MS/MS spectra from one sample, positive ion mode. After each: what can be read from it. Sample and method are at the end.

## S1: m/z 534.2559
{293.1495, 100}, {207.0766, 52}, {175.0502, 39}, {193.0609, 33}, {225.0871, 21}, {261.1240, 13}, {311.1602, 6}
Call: C25H36N5O8+; most likely C25H32N4O8 as [M+NH4]+. No structure assigned. RT 8.4 min.
Possible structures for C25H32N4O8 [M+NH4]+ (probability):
COC(=O)Nc1cc(NC(=O)OCC(C)(C)COC(=O)Nc2ccc(C)c(NC(=O)OC)c2)ccc1C (in silico) (0.12)
COC(=O)Nc1ccc(C)c(NC(=O)OCC(C)(C)COC(=O)Nc2cc(NC(=O)OC)ccc2C)c1 (in silico) (0.06)
not listed (0.82)
Peak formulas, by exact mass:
175.0502 = C9H7N2O2+
193.0609 = C9H9N2O3+
207.0766 = C10H11N2O3+
225.0871 = C10H13N2O4+
261.1240 = C14H17N2O3+
311.1602 = C15H23N2O5+

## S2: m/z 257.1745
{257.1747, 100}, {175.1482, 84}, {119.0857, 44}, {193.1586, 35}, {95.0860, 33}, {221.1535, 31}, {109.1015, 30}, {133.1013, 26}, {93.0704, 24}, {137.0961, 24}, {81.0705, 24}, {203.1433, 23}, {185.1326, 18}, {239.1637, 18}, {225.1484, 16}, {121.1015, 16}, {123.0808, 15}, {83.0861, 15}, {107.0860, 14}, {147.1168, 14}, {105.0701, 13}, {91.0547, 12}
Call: The ion is C14H25O4+. Likely class: Fatty Acyls. RT 8.5 min.
Peak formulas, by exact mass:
81.0705 = C6H9+
83.0861 = C6H11+
91.0547 = C7H7+
93.0704 = C7H9+
95.0860 = C7H11+
105.0701 = C8H9+
107.0860 = C8H11+
109.1015 = C8H13+
119.0857 = C9H11+
121.1015 = C9H13+
123.0808 = C8H11O+
133.1013 = C10H13+
137.0961 = C9H13O+
147.1168 = C11H15+
175.1482 = C13H19+ loss of CH6O4
185.1326 = C14H17+ loss of H8O4
193.1586 = C13H21O+ loss of CH2O2 + H2O
203.1433 = C14H19O+ loss of 3 H2O
221.1535 = C14H21O2+ loss of 2 H2O
225.1484 = C13H21O3+ loss of CH4O
257.1747 = C14H25O4+ (precursor)

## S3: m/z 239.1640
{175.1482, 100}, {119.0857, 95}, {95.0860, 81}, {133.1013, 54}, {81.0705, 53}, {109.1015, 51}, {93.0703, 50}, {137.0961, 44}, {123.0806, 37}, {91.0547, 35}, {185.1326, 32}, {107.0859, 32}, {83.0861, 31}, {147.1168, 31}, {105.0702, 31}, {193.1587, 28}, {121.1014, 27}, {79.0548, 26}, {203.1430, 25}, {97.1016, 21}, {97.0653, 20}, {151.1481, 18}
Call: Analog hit: Brassylic acid | O=C(O)CCCCCCCCCCCC(=O)O | [M+H-H2O]+ | delta +12.0000 | +C. That gives C14H23O3+. The scaffold is a hypothesis. May be an in-source fragment of S2. RT 8.5 min.
Peak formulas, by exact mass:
79.0548 = C6H7+
81.0705 = C6H9+
83.0861 = C6H11+
91.0547 = C7H7+
93.0703 = C7H9+
95.0860 = C7H11+
97.0653 = C6H9O+
97.1016 = C7H13+
105.0702 = C8H9+
107.0859 = C8H11+
109.1015 = C8H13+
119.0857 = C9H11+
121.1014 = C9H13+
123.0806 = C8H11O+
133.1013 = C10H13+
137.0961 = C9H13O+
147.1168 = C11H15+ loss of C3H8O3
175.1482 = C13H19+ loss of CH2O2 + H2O
185.1326 = C14H17+ loss of 3 H2O
193.1587 = C13H21O+ loss of CH2O2
203.1430 = C14H19O+ loss of 2 H2O

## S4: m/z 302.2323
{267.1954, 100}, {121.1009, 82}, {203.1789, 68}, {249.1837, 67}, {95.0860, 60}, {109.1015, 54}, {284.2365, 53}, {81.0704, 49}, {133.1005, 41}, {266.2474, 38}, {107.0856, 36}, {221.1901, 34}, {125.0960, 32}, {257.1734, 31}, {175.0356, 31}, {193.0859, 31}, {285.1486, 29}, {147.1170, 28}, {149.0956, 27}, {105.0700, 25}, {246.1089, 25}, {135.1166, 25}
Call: The ion is C16H32NO4+. RT 8.5 min.
Peak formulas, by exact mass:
81.0704 = C6H9+
95.0860 = C7H11+
105.0700 = C8H9+
107.0856 = C8H11+
109.1015 = C8H13+
121.1009 = C9H13+
125.0960 = C8H13O+
135.1166 = C10H15+
147.1170 = C11H15+
149.0956 = C10H13O+
221.1901 = C15H25O+ loss of CH7NO3
267.1954 = C16H27O3+ loss of H2O + NH3

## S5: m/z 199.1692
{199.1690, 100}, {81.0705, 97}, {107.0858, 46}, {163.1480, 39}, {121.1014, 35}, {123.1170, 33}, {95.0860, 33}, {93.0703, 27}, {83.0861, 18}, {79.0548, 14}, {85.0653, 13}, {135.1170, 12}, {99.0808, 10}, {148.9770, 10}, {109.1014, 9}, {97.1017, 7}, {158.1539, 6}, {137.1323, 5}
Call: The ion is C12H23O2+. RT 8.6 min.
Peak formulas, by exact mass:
79.0548 = C6H7+
81.0705 = C6H9+
83.0861 = C6H11+
85.0653 = C5H9O+
93.0703 = C7H9+
95.0860 = C7H11+
97.1017 = C7H13+
99.0808 = C6H11O+
107.0858 = C8H11+ loss of C4H12O2
109.1014 = C8H13+ loss of C4H10O2
121.1014 = C9H13+ loss of C3H10O2
123.1170 = C9H15+ loss of C3H8O2
135.1170 = C10H15+ loss of C2H8O2
137.1323 = C10H17+ loss of C2H6O2
163.1480 = C12H19+ loss of 2 H2O
199.1690 = C12H23O2+ (precursor)

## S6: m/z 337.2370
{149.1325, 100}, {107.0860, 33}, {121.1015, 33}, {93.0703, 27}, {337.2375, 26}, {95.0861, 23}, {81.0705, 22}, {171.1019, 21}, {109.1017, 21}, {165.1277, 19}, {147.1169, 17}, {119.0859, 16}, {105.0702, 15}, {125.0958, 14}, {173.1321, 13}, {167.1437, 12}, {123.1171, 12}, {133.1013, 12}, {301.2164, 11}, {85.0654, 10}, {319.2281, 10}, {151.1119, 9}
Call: The ion is C20H33O4+. RT 8.6 min.
Peak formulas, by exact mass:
81.0705 = C6H9+
85.0654 = C5H9O+
93.0703 = C7H9+
95.0861 = C7H11+
105.0702 = C8H9+
107.0860 = C8H11+
109.1017 = C8H13+
119.0859 = C9H11+
121.1015 = C9H13+
123.1171 = C9H15+
125.0958 = C8H13O+
133.1013 = C10H13+
147.1169 = C11H15+
149.1325 = C11H17+
151.1119 = C10H15O+
165.1277 = C11H17O+
167.1437 = C11H19O+
171.1019 = C9H15O3+
173.1321 = C13H17+
301.2164 = C20H29O2+ loss of 2 H2O
319.2281 = C20H31O3+ loss of H2O
337.2375 = C20H33O4+ (precursor)

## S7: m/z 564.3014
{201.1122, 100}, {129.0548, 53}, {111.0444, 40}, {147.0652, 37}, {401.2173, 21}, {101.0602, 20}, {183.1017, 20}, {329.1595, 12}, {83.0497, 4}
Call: C26H46NO12+; most likely C26H42O12 as [M+NH4]+. No structure assigned. RT 8.7 min.
Possible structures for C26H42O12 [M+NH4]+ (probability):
O=C(O)CCCCC(=O)OCCCCOC(=O)CCCCC(=O)OCCCCOC(=O)CCCCC(=O)O (in silico) (0.18)
not listed (0.82)
Peak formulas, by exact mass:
83.0497 = C5H7O+
101.0602 = C5H9O2+
111.0444 = C6H7O2+
129.0548 = C6H9O3+
147.0652 = C6H11O4+
183.1017 = C10H15O3+
201.1122 = C10H17O4+
329.1595 = C16H25O7+
401.2173 = C20H33O8+

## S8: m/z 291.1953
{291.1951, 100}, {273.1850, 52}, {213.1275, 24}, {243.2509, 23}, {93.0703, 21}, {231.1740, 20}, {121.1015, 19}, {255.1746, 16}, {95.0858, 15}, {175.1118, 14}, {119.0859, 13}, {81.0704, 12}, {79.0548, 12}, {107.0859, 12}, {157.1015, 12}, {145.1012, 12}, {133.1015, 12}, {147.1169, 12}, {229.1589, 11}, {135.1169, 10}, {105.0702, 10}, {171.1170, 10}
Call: The ion is C18H27O3+. RT 8.9 min.
Peak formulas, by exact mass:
79.0548 = C6H7+
81.0704 = C6H9+
93.0703 = C7H9+
95.0858 = C7H11+
105.0702 = C8H9+
107.0859 = C8H11+
119.0859 = C9H11+
121.1015 = C9H13+
133.1015 = C10H13+
135.1169 = C10H15+
145.1012 = C11H13+
147.1169 = C11H15+
157.1015 = C12H13+
171.1170 = C13H15+
175.1118 = C12H15O+
213.1275 = C15H17O+ loss of C3H10O2
229.1589 = C16H21O+ loss of C2H6O2
231.1740 = C16H23O+ loss of C2H4O2
255.1746 = C18H23O+ loss of 2 H2O
273.1850 = C18H25O2+ loss of H2O
291.1951 = C18H27O3+ (precursor)

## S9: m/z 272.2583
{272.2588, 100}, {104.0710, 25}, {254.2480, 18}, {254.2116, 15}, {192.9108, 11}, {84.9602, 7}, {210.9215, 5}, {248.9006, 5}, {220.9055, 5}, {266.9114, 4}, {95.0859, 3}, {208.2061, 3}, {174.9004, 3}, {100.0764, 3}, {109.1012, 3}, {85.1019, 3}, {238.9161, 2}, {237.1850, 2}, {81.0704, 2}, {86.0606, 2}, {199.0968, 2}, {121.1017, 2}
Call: The ion is C16H34NO2+. RT 9.0 min.
Peak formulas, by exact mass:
81.0704 = C6H9+
85.1019 = C6H13+
86.0606 = C4H8NO+
95.0859 = C7H11+
100.0764 = C5H10NO+
104.0710 = C4H10NO2+
109.1012 = C8H13+
121.1017 = C9H13+
208.2061 = C14H26N+ loss of C2H8O2
254.2480 = C16H32NO+ loss of H2O
272.2588 = C16H34NO2+ (precursor)

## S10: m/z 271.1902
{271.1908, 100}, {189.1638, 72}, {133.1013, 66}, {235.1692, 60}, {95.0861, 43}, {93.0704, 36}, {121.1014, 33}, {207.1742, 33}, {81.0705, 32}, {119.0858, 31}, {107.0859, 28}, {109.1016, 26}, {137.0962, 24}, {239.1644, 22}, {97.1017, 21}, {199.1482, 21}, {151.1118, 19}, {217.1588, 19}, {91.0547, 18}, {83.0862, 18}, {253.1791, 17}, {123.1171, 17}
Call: The ion is C15H27O4+. RT 9.2 min.
Peak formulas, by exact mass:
81.0705 = C6H9+
83.0862 = C6H11+
91.0547 = C7H7+
93.0704 = C7H9+
95.0861 = C7H11+
97.1017 = C7H13+
107.0859 = C8H11+
109.1016 = C8H13+
119.0858 = C9H11+
121.1014 = C9H13+
123.1171 = C9H15+
133.1013 = C10H13+
137.0962 = C9H13O+
151.1118 = C10H15O+
189.1638 = C14H21+ loss of CH6O4
199.1482 = C15H19+ loss of H8O4
207.1742 = C14H23O+ loss of CH2O2 + H2O
217.1588 = C15H21O+ loss of 3 H2O
235.1692 = C15H23O2+ loss of 2 H2O
239.1644 = C14H23O3+ loss of CH4O
271.1908 = C15H27O4+ (precursor)

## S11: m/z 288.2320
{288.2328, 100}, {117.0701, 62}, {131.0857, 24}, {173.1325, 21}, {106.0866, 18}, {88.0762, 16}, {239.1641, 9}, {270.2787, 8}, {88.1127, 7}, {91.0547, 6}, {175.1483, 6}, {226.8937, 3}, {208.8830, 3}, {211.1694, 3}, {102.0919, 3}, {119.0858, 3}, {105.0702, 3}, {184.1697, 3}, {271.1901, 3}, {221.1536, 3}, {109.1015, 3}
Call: The ion is C19H30NO+. RT 9.3 min.
Peak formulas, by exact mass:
88.0762 = C4H10NO+
88.1127 = C5H14N+
91.0547 = C7H7+
102.0919 = C5H12NO+
105.0702 = C8H9+
109.1015 = C8H13+
117.0701 = C9H9+
119.0858 = C9H11+
131.0857 = C10H11+
173.1325 = C13H17+
175.1483 = C13H19+
184.1697 = C11H22NO+
288.2328 = C19H30NO+ (precursor)

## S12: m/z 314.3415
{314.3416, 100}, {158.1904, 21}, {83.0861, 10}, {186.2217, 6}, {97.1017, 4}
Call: The ion is C20H44NO+. RT 9.5 min.
Peak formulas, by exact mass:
83.0861 = C6H11+
97.1017 = C7H13+
158.1904 = C10H24N+
186.2217 = C12H28N+
314.3416 = C20H44NO+ (precursor)

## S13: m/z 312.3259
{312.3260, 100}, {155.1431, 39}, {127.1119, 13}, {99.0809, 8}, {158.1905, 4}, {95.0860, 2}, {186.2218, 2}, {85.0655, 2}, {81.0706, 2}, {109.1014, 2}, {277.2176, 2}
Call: The ion is C20H42NO+. RT 9.6 min.
Peak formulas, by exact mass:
81.0706 = C6H9+
85.0655 = C5H9O+
95.0860 = C7H11+
99.0809 = C6H11O+
109.1014 = C8H13+
127.1119 = C8H15O+
155.1431 = C10H19O+
158.1905 = C10H24N+
186.2218 = C12H28N+
312.3260 = C20H42NO+ (precursor)

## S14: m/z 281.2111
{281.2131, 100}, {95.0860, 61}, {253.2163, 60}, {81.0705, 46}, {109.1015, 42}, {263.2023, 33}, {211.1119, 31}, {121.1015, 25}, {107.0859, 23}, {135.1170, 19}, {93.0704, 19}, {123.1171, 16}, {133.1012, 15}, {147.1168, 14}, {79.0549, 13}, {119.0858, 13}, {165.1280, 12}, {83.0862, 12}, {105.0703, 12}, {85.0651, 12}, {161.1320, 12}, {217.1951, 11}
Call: The ion is C17H29O3+. RT 9.7 min.
Peak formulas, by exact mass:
79.0549 = C6H7+
81.0705 = C6H9+
83.0862 = C6H11+
85.0651 = C5H9O+
93.0704 = C7H9+
95.0860 = C7H11+
105.0703 = C8H9+
107.0859 = C8H11+
109.1015 = C8H13+
119.0858 = C9H11+
121.1015 = C9H13+
123.1171 = C9H15+
133.1012 = C10H13+
135.1170 = C10H15+
147.1168 = C11H15+
161.1320 = C12H17+
165.1280 = C11H17O+
217.1951 = C16H25+ loss of CH2O2 + H2O
253.2163 = C16H29O2+ loss of CO
263.2023 = C17H27O2+ loss of H2O
281.2131 = C17H29O3+ (precursor)

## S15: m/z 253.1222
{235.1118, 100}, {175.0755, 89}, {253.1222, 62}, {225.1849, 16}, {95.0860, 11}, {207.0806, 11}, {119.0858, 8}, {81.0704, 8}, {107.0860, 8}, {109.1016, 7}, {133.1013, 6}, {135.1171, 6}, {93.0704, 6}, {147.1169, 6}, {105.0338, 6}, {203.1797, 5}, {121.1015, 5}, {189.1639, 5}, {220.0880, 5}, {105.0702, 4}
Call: C17H17O2+; most likely C17H16O2 as [M+H]+. No structure assigned. RT 9.7 min.
Peak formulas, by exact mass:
81.0704 = C6H9+
93.0704 = C7H9+
95.0860 = C7H11+
105.0338 = C7H5O+
105.0702 = C8H9+
107.0860 = C8H11+
119.0858 = C9H11+
121.1015 = C9H13+
133.1013 = C10H13+
175.0755 = C11H11O2+ loss of C6H6
207.0806 = C15H11O+ loss of C2H6O
235.1118 = C17H15O+ loss of H2O
253.1222 = C17H17O2+ (precursor)

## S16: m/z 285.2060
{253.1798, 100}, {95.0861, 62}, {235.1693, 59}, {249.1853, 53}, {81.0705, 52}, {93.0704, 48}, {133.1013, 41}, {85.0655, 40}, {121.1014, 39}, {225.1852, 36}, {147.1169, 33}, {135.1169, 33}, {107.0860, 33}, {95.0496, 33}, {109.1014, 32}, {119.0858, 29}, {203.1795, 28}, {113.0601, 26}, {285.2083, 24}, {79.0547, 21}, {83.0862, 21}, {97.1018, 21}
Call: C16H29O4+; most likely C16H28O4 as [M+H]+. No structure assigned. RT 9.7 min.
Peak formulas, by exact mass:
79.0547 = C6H7+
81.0705 = C6H9+
83.0862 = C6H11+
85.0655 = C5H9O+
93.0704 = C7H9+
95.0496 = C6H7O+
95.0861 = C7H11+
97.1018 = C7H13+
107.0860 = C8H11+
109.1014 = C8H13+
113.0601 = C6H9O2+
119.0858 = C9H11+
121.1014 = C9H13+
133.1013 = C10H13+
135.1169 = C10H15+
147.1169 = C11H15+
203.1795 = C15H23+ loss of CH6O4
225.1852 = C14H25O2+ loss of C2H4O2
235.1693 = C15H23O2+ loss of CH6O2
249.1853 = C16H25O2+ loss of 2 H2O
253.1798 = C15H25O3+ loss of CH4O
285.2083 = C16H29O4+ (precursor)

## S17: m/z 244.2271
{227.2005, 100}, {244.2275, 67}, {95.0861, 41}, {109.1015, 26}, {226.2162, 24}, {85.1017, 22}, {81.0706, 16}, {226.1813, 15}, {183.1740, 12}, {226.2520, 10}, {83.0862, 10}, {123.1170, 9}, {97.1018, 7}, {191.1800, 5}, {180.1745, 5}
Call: The ion is C14H30NO2+. RT 9.7 min.
Peak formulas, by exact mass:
81.0706 = C6H9+
83.0862 = C6H11+
85.1017 = C6H13+
95.0861 = C7H11+
97.1018 = C7H13+
109.1015 = C8H13+
123.1170 = C9H15+
180.1745 = C12H22N+ loss of C2H8O2
183.1740 = C12H23O+ loss of C2H7NO
191.1800 = C14H23+ loss of 2 H2O + NH3
227.2005 = C14H27O2+ loss of NH3
244.2275 = C14H30NO2+ (precursor)

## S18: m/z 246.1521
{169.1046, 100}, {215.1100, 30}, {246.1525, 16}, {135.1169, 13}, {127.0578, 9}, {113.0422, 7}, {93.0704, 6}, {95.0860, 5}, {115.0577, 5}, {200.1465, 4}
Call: The ion is C12H24NO2S+. RT 9.8 min.
Peak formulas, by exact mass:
93.0704 = C7H9+
95.0860 = C7H11+
113.0422 = C6H9S+
115.0577 = C6H11S+
127.0578 = C7H11S+
135.1169 = C10H15+
169.1046 = C10H17S+ loss of C2H7NO2
200.1465 = C11H22NS+ loss of CH2O2
215.1100 = C11H19O2S+ loss of CH5N
246.1525 = C12H24NO2S+ (precursor)

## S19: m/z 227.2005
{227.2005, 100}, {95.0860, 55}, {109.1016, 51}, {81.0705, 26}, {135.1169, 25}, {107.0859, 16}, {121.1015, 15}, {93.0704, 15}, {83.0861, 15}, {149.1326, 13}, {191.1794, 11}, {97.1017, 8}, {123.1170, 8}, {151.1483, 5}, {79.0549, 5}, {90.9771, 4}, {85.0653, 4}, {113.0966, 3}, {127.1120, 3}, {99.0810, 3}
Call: C14H27O2+; most likely C14H26O2 as [M+H]+. No structure assigned. RT 9.9 min.
Possible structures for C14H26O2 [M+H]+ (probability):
14-hydroxytetradec-9-en-2-one, CC(=O)CCCCCCC=CCCCCO (0.26)
not listed (0.74)
Peak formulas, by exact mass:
79.0549 = C6H7+
81.0705 = C6H9+
83.0861 = C6H11+
85.0653 = C5H9O+
93.0704 = C7H9+
95.0860 = C7H11+
97.1017 = C7H13+
99.0810 = C6H11O+
107.0859 = C8H11+
109.1016 = C8H13+
113.0966 = C7H13O+
121.1015 = C9H13+
123.1170 = C9H15+
127.1120 = C8H15O+
149.1326 = C11H17+ loss of C3H10O2
151.1483 = C11H19+ loss of C3H8O2
191.1794 = C14H23+ loss of 2 H2O
227.2005 = C14H27O2+ (precursor)

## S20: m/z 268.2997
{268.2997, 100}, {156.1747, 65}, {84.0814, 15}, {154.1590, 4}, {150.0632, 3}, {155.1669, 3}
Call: The ion is C18H38N+. RT 9.9 min.
Peak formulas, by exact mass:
84.0814 = C5H10N+
154.1590 = C10H20N+
156.1747 = C10H22N+
268.2997 = C18H38N+ (precursor)

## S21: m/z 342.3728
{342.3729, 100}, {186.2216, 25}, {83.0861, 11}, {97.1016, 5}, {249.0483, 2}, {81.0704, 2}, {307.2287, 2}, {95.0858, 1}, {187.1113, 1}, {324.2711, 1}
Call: The ion is C22H48NO+. RT 10.0 min.
Possible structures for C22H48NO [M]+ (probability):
CCCCCCCCCC[N+](C)(C)CCCCCCCCCCO (in silico) (0.13)
decyl-(2-hydroxydecyl)-dimethylazanium, CCCCCCCCCC[N+](C)(C)CC(O)CCCCCCCC (0.08)
not listed (0.79)
Peak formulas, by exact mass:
81.0704 = C6H9+
83.0861 = C6H11+
95.0858 = C7H11+
97.1016 = C7H13+
186.2216 = C12H28N+
342.3729 = C22H48NO+ (precursor)

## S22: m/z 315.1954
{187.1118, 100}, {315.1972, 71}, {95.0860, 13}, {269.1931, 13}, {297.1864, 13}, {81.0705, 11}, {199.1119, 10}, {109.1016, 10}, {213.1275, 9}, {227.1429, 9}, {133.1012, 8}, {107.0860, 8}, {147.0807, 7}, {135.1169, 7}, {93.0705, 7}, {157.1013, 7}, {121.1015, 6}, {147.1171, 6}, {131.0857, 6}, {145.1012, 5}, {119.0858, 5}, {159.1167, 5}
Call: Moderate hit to 1,4a-dimethyl-9-oxo-7-propan-2-yl-3,4,10,10a-tetrahydro-2H-phenanthrene-1-carboxylic acid, CC(C)c1ccc2c(c1)C(=O)CC1C(C)(C(=O)O)CCCC21C; C20H26O3 as [M+H]+. The formula is firmer than the structure. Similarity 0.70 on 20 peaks. RT 10.1 min.
Peak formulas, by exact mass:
81.0705 = C6H9+
107.0860 = C8H11+
109.1016 = C8H13+
131.0857 = C10H11+
133.1012 = C10H13+
147.0807 = C10H11O+
147.1171 = C11H15+
159.1167 = C12H15+
187.1118 = C13H15O+
199.1119 = C14H15O+
213.1275 = C15H17O+
227.1429 = C16H19O+ loss of C4H8O2
315.1972 = C20H27O3+ (precursor)

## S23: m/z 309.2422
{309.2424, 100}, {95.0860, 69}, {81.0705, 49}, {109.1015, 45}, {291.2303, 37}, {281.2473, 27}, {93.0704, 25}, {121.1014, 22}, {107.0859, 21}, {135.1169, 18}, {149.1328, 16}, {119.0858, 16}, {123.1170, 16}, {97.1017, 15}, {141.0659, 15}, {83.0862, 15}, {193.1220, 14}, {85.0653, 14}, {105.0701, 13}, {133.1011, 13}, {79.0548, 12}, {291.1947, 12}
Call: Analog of FA 20:3; mass difference +1.9793, +O -CH2. That gives C19H32O3 ([M+H]+). The link is tentative. RT 10.2 min.
Peak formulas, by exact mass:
79.0548 = C6H7+
81.0705 = C6H9+
83.0862 = C6H11+
85.0653 = C5H9O+
93.0704 = C7H9+
95.0860 = C7H11+
97.1017 = C7H13+
105.0701 = C8H9+
107.0859 = C8H11+
109.1015 = C8H13+
119.0858 = C9H11+
121.1014 = C9H13+
123.1170 = C9H15+
133.1011 = C10H13+
135.1169 = C10H15+
149.1328 = C11H17+
193.1220 = C12H17O2+
309.2424 = C19H33O3+ (precursor)

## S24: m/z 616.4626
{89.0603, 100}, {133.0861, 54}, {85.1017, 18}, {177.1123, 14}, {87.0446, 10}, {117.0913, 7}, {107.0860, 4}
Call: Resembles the [M+NH4]+ spectrum of Polidocanol (CCCCCCCCCCCCOCCOCCOCCOCCOCCOCCOCCOCCOCCO, m/z 600.4681); the precursor differs by +O. Ion C30H66NO11+, neutral C30H62O11. The formula is firmer than the structure. RT 10.2 min.
Peak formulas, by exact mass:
85.1017 = C6H13+
87.0446 = C4H7O2+
89.0603 = C4H9O2+
117.0913 = C6H13O2+
133.0861 = C6H13O3+
177.1123 = C8H17O4+

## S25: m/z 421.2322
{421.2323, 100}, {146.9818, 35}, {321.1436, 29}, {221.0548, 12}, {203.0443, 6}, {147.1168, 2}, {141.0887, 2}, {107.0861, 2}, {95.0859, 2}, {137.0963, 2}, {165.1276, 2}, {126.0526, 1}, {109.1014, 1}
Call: C18H39NaO7P+; most likely C18H39O7P as [M+Na]+. No structure assigned. RT 10.4 min.
Possible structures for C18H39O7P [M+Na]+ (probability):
Tri(butoxyethyl)phosphate, CCCCOCCOP(=O)(OCCOCCCC)OCCOCCCC (0.17)
not listed (0.83)
Peak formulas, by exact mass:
95.0859 = C7H11+
107.0861 = C8H11+
109.1014 = C8H13+
137.0963 = C9H13O+
141.0887 = C6H14NaO2+
146.9818 = C2H5NaO4P+
147.1168 = C11H15+
165.1276 = C11H17O+
203.0443 = C6H13NaO4P+
221.0548 = C6H15NaO5P+
321.1436 = C12H27NaO6P+
421.2323 = C18H39NaO7P+ (precursor)

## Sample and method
Source given for the study: environmental samples
Mass spectrometer: Q Exactive
Preparation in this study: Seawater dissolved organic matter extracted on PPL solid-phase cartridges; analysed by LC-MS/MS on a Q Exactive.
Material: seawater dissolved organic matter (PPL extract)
Extract: PPL solid phase extraction
Setting: coastal survey (MBHUI)
Title: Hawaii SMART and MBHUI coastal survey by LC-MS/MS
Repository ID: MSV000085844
